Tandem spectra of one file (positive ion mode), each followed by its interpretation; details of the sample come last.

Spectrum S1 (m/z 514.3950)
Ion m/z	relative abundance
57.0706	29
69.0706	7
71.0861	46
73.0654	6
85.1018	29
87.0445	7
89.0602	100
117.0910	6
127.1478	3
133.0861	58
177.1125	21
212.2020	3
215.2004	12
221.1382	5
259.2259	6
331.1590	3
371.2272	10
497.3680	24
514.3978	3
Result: Likely formula C25H52O9 ([M+NH4]+, ion C25H56NO9+). Class: Organooxygen compounds. Retention time: 361 s.
Ranked candidates for C25H52O9 [M+NH4]+: 0.46 CCCCCCCCCOCCOCCOCCOCCOCCOCCOCCOCCO; 0.03 CC(C)CCCCCCOCCOCCOCCOCCOCCOCCOCCOCCO (in silico); 0.51 none of these
Peak assignments: 514.3978 precursor; 497.3680 C25H53O9+ loss of NH3; 371.2272 C16H35O9+ loss of C9H21N; 259.2259 C15H31O3+; 221.1382 C10H21O5+; 215.2004 C13H27O2+; 177.1125 C8H17O4+; 133.0861 C6H13O3+; 117.0910 C6H13O2+; 89.0602 C4H9O2+; 87.0445 C4H7O2+; 85.1018 C6H13+; 73.0654 C4H9O+; 71.0861 C5H11+; 69.0706 C5H9+; 57.0706 C4H9+

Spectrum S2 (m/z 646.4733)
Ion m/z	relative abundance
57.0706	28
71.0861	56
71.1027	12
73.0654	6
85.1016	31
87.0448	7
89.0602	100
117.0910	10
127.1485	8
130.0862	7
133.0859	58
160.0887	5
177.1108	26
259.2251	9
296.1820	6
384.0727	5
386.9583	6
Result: Likely formula C31H64O12 ([M+NH4]+, ion C31H68NO12+). Class: Organooxygen compounds. Retention time: 363 s.
Ranked candidates for C31H64O12 [M+NH4]+: 0.45 CCCCCCCCCOCCOCCOCCOCCOCCOCCOCCOCCOCCOCCOCCO; 0.55 none of these
Peak assignments: 133.0859 C6H13O3+; 127.1485 C9H19+; 117.0910 C6H13O2+; 89.0602 C4H9O2+; 87.0448 C4H7O2+; 85.1016 C6H13+; 73.0654 C4H9O+; 71.0861 C5H11+; 57.0706 C4H9+

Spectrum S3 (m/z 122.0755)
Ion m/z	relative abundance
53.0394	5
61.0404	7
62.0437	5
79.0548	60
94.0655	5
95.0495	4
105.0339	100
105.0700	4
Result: No annotation. Retention time: 366 s.

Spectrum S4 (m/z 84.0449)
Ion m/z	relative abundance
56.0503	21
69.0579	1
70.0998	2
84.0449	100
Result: Composition C4H6NO+; not identified further. May be an in-source fragment. Retention time: 380 s.
Peak assignments: 84.0449 precursor; 56.0503 C3H6N+ loss of CO

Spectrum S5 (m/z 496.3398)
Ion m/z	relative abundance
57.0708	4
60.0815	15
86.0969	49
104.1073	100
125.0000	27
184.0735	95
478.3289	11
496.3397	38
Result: Level 3: LPC 16:0 | C24H50NO7P | [M+H]+. Retention time: 391 s.
Peak assignments: 496.3397 precursor; 478.3289 C24H49NO6P+ loss of H2O; 184.0735 C5H15NO4P+; 125.0000 C2H6O4P+; 104.1073 C5H14NO+; 86.0969 C5H12N+; 60.0815 C3H10N+; 57.0708 C4H9+

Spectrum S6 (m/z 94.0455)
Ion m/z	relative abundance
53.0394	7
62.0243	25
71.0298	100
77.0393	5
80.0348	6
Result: Unknown. Retention time: 399 s.

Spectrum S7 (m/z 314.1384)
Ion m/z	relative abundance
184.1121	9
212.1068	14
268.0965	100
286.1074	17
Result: [M+H]+ of C18H19NO4: Coumarin 314, CCOC(=O)c1cc2cc3c4c(c2oc1=O)CCCN4CCC3. Class: Coumarins and derivatives. Retention time: 404 s.
Ranked candidates for C18H19NO4 [M+H]+: 0.90 Coumarin 314, CCOC(=O)c1cc2cc3c4c(c2oc1=O)CCCN4CCC3; 0.10 none of these
Peak assignments: 286.1074 C16H16NO4+ loss of C2H4; 268.0965 C16H14NO3+ loss of C2H6O; 212.1068 C14H14NO+ loss of C4H6O3; 184.1121 C13H14N+ loss of C5H6O4

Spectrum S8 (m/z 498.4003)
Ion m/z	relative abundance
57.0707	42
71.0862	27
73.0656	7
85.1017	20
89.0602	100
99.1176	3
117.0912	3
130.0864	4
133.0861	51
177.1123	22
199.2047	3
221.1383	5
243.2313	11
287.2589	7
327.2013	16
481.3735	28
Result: Likely formula C25H52O8 ([M+NH4]+, ion C25H56NO8+). Class: Organooxygen compounds. Retention time: 414 s.
Ranked candidates for C25H52O8 [M+NH4]+: 0.47 CCCCCCCCCCCOCCOCCOCCOCCOCCOCCOCCO; 0.53 none of these
Peak assignments: 481.3735 C25H53O8+ loss of NH3; 327.2013 C14H31O8+ loss of C11H25N; 243.2313 C15H31O2+; 221.1383 C10H21O5+; 177.1123 C8H17O4+; 133.0861 C6H13O3+; 89.0602 C4H9O2+; 85.1017 C6H13+; 73.0656 C4H9O+; 71.0862 C5H11+; 57.0707 C4H9+

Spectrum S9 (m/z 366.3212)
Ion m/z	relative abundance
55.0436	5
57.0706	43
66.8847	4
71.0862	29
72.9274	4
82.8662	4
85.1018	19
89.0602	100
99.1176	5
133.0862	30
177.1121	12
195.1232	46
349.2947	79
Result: Likely formula C19H40O5 ([M+NH4]+, ion C19H44NO5+). Class: Organooxygen compounds. Retention time: 416 s.
Ranked candidates for C19H40O5 [M+NH4]+: 0.50 2-[2-[2-(2-undecoxyethoxy)ethoxy]ethoxy]ethanol, CCCCCCCCCCCOCCOCCOCCOCCO; 0.04 2-[2-[2-[2-(9-methyldecoxy)ethoxy]ethoxy]ethoxy]ethanol, CC(C)CCCCCCCCOCCOCCOCCOCCO; 0.46 none of these
Peak assignments: 349.2947 C19H41O5+ loss of NH3; 195.1232 C8H19O5+ loss of C11H25N; 99.1176 C7H15+; 85.1018 C6H13+; 71.0862 C5H11+; 57.0706 C4H9+

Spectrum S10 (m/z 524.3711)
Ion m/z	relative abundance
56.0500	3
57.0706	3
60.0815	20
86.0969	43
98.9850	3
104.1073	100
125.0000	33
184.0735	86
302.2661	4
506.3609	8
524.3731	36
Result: Fragments are those of a lysophosphatidylcholine. Mass fits LPC 18:0, C26H54NO7P, as [M+H]+. Retention time: 430 s.
Peak assignments: 524.3731 precursor; 506.3609 C26H53NO6P+ loss of H2O; 184.0735 C5H15NO4P+; 125.0000 C2H6O4P+; 104.1073 C5H14NO+; 86.0969 C5H12N+; 60.0815 C3H10N+

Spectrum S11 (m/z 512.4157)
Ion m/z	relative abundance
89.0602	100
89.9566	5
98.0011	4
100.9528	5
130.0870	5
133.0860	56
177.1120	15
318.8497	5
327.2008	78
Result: Likely formula C26H54O8 ([M+NH4]+, ion C26H58NO8+). Class: Organooxygen compounds. Retention time: 431 s.
Ranked candidates for C26H54O8 [M+NH4]+: 0.30 Dodecylheptaglycol, CCCCCCCCCCCCOCCOCCOCCOCCOCCOCCOCCO; 0.05 CCCCCCCCCCC(C)OCCOCCOCCOCCOCCOCCOCCO (in silico); 0.65 none of these
Peak assignments: 327.2008 C14H31O8+ loss of C12H27N; 177.1120 C8H17O4+; 133.0860 C6H13O3+; 89.0602 C4H9O2+

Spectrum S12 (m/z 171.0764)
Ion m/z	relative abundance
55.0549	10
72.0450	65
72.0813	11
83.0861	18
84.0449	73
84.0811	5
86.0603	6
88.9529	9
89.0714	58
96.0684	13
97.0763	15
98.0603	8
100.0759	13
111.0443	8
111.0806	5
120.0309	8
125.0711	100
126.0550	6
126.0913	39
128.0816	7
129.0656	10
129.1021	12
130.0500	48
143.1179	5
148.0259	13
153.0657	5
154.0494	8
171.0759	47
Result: Composition C7H11N2O3+; not identified further. Retention time: 435 s.
Peak assignments: 171.0759 precursor; 154.0494 C7H8NO3+ loss of NH3; 153.0657 C7H9N2O2+ loss of H2O; 130.0500 C5H8NO3+ loss of C2H3N; 129.0656 C5H9N2O2+ loss of C2H2O; 126.0550 C6H8NO2+ loss of CH3NO; 125.0711 C6H9N2O+ loss of CH2O2; 111.0443 C6H7O2+ loss of CH4N2O; 100.0759 C5H10NO+ loss of C2HNO2; 98.0603 C5H8NO+ loss of C2H3NO2; 97.0763 C5H9N2+ loss of C2H2O3; 89.0714 C3H9N2O+ loss of C4H2O2; 86.0603 C4H8NO+ loss of C3H3NO2; 84.0811 C5H10N+ loss of C2HNO3; 84.0449 C4H6NO+ loss of C3H5NO2; 83.0861 C6H11+ loss of CN2O3; 72.0813 C4H10N+ loss of C3HNO3; 72.0450 C3H6NO+ loss of C4H5NO2; 55.0549 C4H7+ loss of C3H4N2O3

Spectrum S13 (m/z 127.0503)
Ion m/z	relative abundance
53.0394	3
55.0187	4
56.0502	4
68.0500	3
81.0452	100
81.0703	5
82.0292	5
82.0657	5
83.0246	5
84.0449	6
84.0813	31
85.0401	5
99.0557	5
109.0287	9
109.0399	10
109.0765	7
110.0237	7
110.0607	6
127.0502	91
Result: Likely formula C5H6N2O2 ([M+H]+, ion C5H7N2O2+). Retention time: 448 s.
Ranked candidates for C5H6N2O2 [M+H]+: 0.23 4-imidazoleacetic acid, O=C(O)Cc1cnc[nH]1; 0.03 1,6-dihydropyridazine-6-carboxylic acid, O=C(O)C1C=CC=NN1; 0.74 none of these
Peak assignments: 127.0502 precursor; 110.0237 C5H4NO2+ loss of NH3; 109.0399 C5H5N2O+ loss of H2O; 99.0557 C4H7N2O+ loss of CO; 85.0401 C3H5N2O+ loss of C2H2O; 84.0449 C4H6NO+ loss of HNCO; 83.0246 C3H3N2O+ loss of C2H4O; 82.0292 C4H4NO+ loss of CH3NO; 81.0452 C4H5N2+ loss of CH2O2; 56.0502 C3H6N+ loss of C2HNO2; 55.0187 C3H3O+ loss of C2H4N2O

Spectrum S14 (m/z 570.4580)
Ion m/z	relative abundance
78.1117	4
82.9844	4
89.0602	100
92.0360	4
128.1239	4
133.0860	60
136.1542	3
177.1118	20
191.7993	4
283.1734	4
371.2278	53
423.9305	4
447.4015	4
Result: Likely formula C29H60O9 ([M+NH4]+, ion C29H64NO9+). Class: Organooxygen compounds. Retention time: 453 s.
Ranked candidates for C29H60O9 [M+NH4]+: 0.26 CCCCCCCCCCCC(C)OCCOCCOCCOCCOCCOCCOCCOCCO; 0.14 CCCCCCCCCCCCCOCCOCCOCCOCCOCCOCCOCCOCCO; 0.04 CCCCCCCCCCC(CC)OCCOCCOCCOCCOCCOCCOCCOCCO (in silico); 0.03 CCCCCCC(CCCCCC)OCCOCCOCCOCCOCCOCCOCCOCCO (in silico); 0.53 none of these
Peak assignments: 371.2278 C16H35O9+ loss of C13H29N; 177.1118 C8H17O4+; 133.0860 C6H13O3+; 89.0602 C4H9O2+

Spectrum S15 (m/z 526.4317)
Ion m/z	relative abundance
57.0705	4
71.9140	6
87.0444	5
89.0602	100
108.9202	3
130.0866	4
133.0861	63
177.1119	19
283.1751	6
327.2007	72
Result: Likely formula C27H56O8 ([M+NH4]+, ion C27H60NO8+). Class: Organooxygen compounds. Retention time: 454 s.
Ranked candidates for C27H56O8 [M+NH4]+: 0.19 CCCCCCCCCCCCCOCCOCCOCCOCCOCCOCCOCCO; 0.10 CCCCCCCCCCCC(C)OCCOCCOCCOCCOCCOCCOCCO (in silico); 0.71 none of these
Peak assignments: 327.2007 C14H31O8+ loss of C13H29N; 283.1751 C12H27O7+; 87.0444 C4H7O2+; 57.0705 C4H9+

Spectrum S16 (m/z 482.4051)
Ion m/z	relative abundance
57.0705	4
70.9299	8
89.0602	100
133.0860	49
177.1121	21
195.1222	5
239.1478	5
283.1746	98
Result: Likely formula C25H52O7 ([M+NH4]+, ion C25H56NO7+). Class: Organooxygen compounds. Retention time: 455 s.
Ranked candidates for C25H52O7 [M+NH4]+: 0.28 CCCCCCCCCCCCCOCCOCCOCCOCCOCCOCCO; 0.06 CCCCCCCCCCCC(C)OCCOCCOCCOCCOCCOCCO (in silico); 0.66 none of these
Peak assignments: 283.1746 C12H27O7+ loss of C13H29N; 239.1478 C10H23O6+; 195.1222 C8H19O5+

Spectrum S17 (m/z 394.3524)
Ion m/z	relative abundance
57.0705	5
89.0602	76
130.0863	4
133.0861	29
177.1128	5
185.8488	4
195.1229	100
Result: Likely formula C21H44O5 ([M+NH4]+, ion C21H48NO5+). Class: Organooxygen compounds. Retention time: 458 s.
Ranked candidates for C21H44O5 [M+NH4]+: 0.13 2-[2-[2-(2-tridecoxyethoxy)ethoxy]ethoxy]ethanol, CCCCCCCCCCCCCOCCOCCOCCOCCO; 0.06 2-[2-[2-(2-tridecan-7-yloxyethoxy)ethoxy]ethoxy]ethanol, CCCCCCC(CCCCCC)OCCOCCOCCOCCO; 0.04 CCCCCCCCCCCC(C)OCCOCCOCCOCCO (in silico); 0.77 none of these
Peak assignments: 195.1229 C8H19O5+ loss of C13H29N; 57.0705 C4H9+

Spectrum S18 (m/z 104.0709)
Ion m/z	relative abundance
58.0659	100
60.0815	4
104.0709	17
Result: Likely formula C4H9NO2 ([M+H]+, ion C4H10NO2+). Class: Carboxylic acids and derivatives. Retention time: 466 s.
Ranked candidates for C4H9NO2 [M+H]+: 0.28 3-amino-1-hydroxybutan-2-one, CC(N)C(=O)CO; 0.11 2-hydroxybutanamide, CCC(O)C(N)=O; 0.09 2-(dimethylamino)-2-hydroxyacetaldehyde, CN(C)C(O)C=O; 0.07 N-Ethylglycine, CCNCC(=O)O; 0.45 none of these
Peak assignments: 104.0709 precursor; 58.0659 C3H8N+ loss of CH2O2

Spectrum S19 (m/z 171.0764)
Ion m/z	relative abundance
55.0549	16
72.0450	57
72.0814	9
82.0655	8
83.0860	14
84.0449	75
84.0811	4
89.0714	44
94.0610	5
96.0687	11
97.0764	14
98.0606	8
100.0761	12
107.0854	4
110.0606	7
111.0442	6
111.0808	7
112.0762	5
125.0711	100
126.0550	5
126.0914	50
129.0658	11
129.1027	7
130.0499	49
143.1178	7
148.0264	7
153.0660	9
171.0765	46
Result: Composition C7H11N2O3+; not identified further. Retention time: 469 s.
Peak assignments: 171.0765 precursor; 153.0660 C7H9N2O2+ loss of H2O; 130.0499 C5H8NO3+ loss of C2H3N; 129.0658 C5H9N2O2+ loss of C2H2O; 126.0550 C6H8NO2+ loss of CH3NO; 125.0711 C6H9N2O+ loss of CH2O2; 112.0762 C6H10NO+ loss of CHNO2; 111.0442 C6H7O2+ loss of CH4N2O; 110.0606 C6H8NO+ loss of CH3NO2; 100.0761 C5H10NO+ loss of C2HNO2; 98.0606 C5H8NO+ loss of C2H3NO2; 97.0764 C5H9N2+ loss of C2H2O3; 89.0714 C3H9N2O+ loss of C4H2O2; 84.0811 C5H10N+ loss of C2HNO3; 84.0449 C4H6NO+ loss of C3H5NO2; 83.0860 C6H11+ loss of CN2O3; 82.0655 C5H8N+ loss of C2H3NO3; 72.0814 C4H10N+ loss of C3HNO3; 72.0450 C3H6NO+ loss of C4H5NO2; 55.0549 C4H7+ loss of C3H4N2O3

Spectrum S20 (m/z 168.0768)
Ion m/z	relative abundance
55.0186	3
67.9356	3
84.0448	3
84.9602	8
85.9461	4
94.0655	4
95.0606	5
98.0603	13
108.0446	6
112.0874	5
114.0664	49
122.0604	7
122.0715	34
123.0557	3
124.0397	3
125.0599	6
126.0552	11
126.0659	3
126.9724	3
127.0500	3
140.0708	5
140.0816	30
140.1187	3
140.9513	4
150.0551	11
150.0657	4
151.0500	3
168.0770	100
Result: Composition C7H10N3O2+; not identified further. Retention time: 476 s.
Peak assignments: 168.0770 precursor; 151.0500 C7H7N2O2+ loss of NH3; 150.0657 C7H8N3O+ loss of H2O; 140.0816 C6H10N3O+ loss of CO; 127.0500 C5H7N2O2+ loss of C2H3N; 126.0659 C5H8N3O+ loss of C2H2O; 126.0552 C6H8NO2+ loss of CH2N2; 124.0397 C6H6NO2+ loss of CH4N2; 123.0557 C6H7N2O+ loss of CH3NO; 122.0715 C6H8N3+ loss of CH2O2; 114.0664 C4H8N3O+ loss of C3H2O; 112.0874 C5H10N3+ loss of C2O2; 108.0446 C6H6NO+ loss of CH4N2O; 98.0603 C5H8NO+ loss of C2H2N2O; 95.0606 C5H7N2+ loss of C2H3NO2; 94.0655 C6H8N+ loss of CH2N2O2; 84.0448 C4H6NO+ loss of C3H4N2O; 55.0186 C3H3O+ loss of C4H7N3O

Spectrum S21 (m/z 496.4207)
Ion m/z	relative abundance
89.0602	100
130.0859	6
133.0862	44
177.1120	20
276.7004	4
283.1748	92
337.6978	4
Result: Likely formula C26H54O7 ([M+NH4]+, ion C26H58NO7+). Class: Organooxygen compounds. Retention time: 478 s.
Ranked candidates for C26H54O7 [M+NH4]+: 0.30 3,6,9,12,15,18-Hexaoxadotriacontan-1-ol, CCCCCCCCCCCCCCOCCOCCOCCOCCOCCOCCO; 0.07 CCCCCCCCCCCCC(C)OCCOCCOCCOCCOCCOCCO (in silico); 0.63 none of these
Peak assignments: 283.1748 C12H27O7+

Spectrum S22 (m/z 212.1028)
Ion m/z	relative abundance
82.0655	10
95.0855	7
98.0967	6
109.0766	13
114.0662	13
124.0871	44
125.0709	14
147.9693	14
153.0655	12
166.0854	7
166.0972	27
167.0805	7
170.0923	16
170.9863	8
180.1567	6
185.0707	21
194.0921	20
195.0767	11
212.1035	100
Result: Likely formula C9H13N3O3 ([M+H]+, ion C9H14N3O3+). Class: Carboxylic acids and derivatives. Retention time: 508 s.
Ranked candidates for C9H13N3O3 [M+H]+: 0.26 N-Acetyl-1-methyl-histidine, CC(=O)NC(Cc1cn(C)cn1)C(=O)O; 0.21 N-Acetyl-3-methylhistidine, CC(=O)NC(Cc1cncn1C)C(=O)O; 0.53 none of these
Peak assignments: 212.1035 precursor; 195.0767 C9H11N2O3+ loss of NH3; 194.0921 C9H12N3O2+ loss of H2O; 170.0923 C7H12N3O2+ loss of C2H2O; 166.0972 C8H12N3O+ loss of CH2O2; 153.0655 C7H9N2O2+ loss of C2H5NO; 125.0709 C6H9N2O+ loss of C3H5NO2; 124.0871 C6H10N3+ loss of C3H4O3; 114.0662 C4H8N3O+ loss of C5H6O2; 109.0766 C6H9N2+ loss of C3H5NO3; 98.0967 C6H12N+ loss of C3H2N2O3; 95.0855 C7H11+ loss of C2H3N3O3; 82.0655 C5H8N+ loss of C4H6N2O3

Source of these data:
Acquired on: Q Exactive Plus
Sample: method: positive mode, Q Exactive Plus; run type: standard; material: carnitine standard
Study: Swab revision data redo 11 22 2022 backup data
